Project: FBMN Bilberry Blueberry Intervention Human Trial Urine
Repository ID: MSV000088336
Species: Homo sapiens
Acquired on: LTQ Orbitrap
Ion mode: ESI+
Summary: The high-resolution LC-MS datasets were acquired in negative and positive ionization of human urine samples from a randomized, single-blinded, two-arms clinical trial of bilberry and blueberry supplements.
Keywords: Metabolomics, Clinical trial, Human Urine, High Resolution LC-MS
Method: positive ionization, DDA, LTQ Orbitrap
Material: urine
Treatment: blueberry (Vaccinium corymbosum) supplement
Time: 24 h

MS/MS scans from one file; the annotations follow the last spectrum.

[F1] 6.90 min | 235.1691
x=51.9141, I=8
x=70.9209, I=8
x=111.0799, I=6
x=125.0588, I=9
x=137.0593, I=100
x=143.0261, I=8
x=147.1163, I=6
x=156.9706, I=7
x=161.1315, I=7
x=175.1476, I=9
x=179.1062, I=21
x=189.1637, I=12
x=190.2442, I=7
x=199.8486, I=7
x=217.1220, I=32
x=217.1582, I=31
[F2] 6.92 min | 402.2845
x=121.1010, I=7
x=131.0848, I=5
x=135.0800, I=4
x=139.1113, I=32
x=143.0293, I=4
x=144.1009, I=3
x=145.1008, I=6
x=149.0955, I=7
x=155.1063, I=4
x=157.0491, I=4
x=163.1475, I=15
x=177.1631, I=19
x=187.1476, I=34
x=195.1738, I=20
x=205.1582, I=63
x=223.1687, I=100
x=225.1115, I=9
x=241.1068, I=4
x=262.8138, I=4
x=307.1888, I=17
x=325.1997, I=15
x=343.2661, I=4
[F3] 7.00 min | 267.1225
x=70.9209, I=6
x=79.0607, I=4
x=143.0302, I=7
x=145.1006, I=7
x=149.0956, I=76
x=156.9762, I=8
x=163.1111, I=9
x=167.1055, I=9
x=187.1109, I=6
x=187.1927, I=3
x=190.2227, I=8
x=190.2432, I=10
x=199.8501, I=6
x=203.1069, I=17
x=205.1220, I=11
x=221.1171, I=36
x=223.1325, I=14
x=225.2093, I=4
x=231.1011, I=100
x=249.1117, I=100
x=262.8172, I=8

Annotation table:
F1 (235.1691): Ion formula C15H23O2+; adduct and structure open.
Peak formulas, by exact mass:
  111.0799 C7H11O+
  125.0588 C7H9O2+
  137.0593 C8H9O2+ (C7H14 lost)
  147.1163 C11H15+ (C4H8O2 lost)
  161.1315 C12H17+ (C3H6O2 lost)
  175.1476 C13H19+ (C2H4O2 lost)
  179.1062 C11H15O2+ (C4H8 lost)
  189.1637 C14H21+ (CH2O2 lost)
  217.1582 C15H21O+ (H2O lost)
F2 (402.2845): Ion formula C21H40NO6+; adduct and structure open. Likely class: Fatty Acyls.
Peak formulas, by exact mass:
  121.1010 C9H13+
  131.0848 C10H11+
  135.0800 C9H11O+
  139.1113 C9H15O+
  145.1008 C11H13+
  149.0955 C10H13O+
  155.1063 C9H15O2+
  157.0491 C7H9O4+
  163.1475 C12H19+
  177.1631 C13H21+
  187.1476 C14H19+
  195.1738 C13H23O+
  205.1582 C14H21O+
  223.1687 C14H23O2+
  307.1888 C18H27O4+ (C3H13NO2 lost)
  325.1997 C18H29O5+ (C3H11NO lost)
F3 (267.1225): Likely formula C14H18O5 ([M+H]+, ion C14H19O5+).
Peak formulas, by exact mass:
  145.1006 C11H13+
  149.0956 C10H13O+
  163.1111 C11H15O+
  167.1055 C10H15O2+
  187.1109 C13H15O+ (CH4O4 lost)
  203.1069 C13H15O2+ (CH2O2 + H2O lost)
  205.1220 C13H17O2+ (CH2O3 lost)
  221.1171 C13H17O3+ (CH2O2 lost)
  223.1325 C13H19O3+ (CO2 lost)
  231.1011 C14H15O3+ (2 H2O lost)
  249.1117 C14H17O4+ (H2O lost)
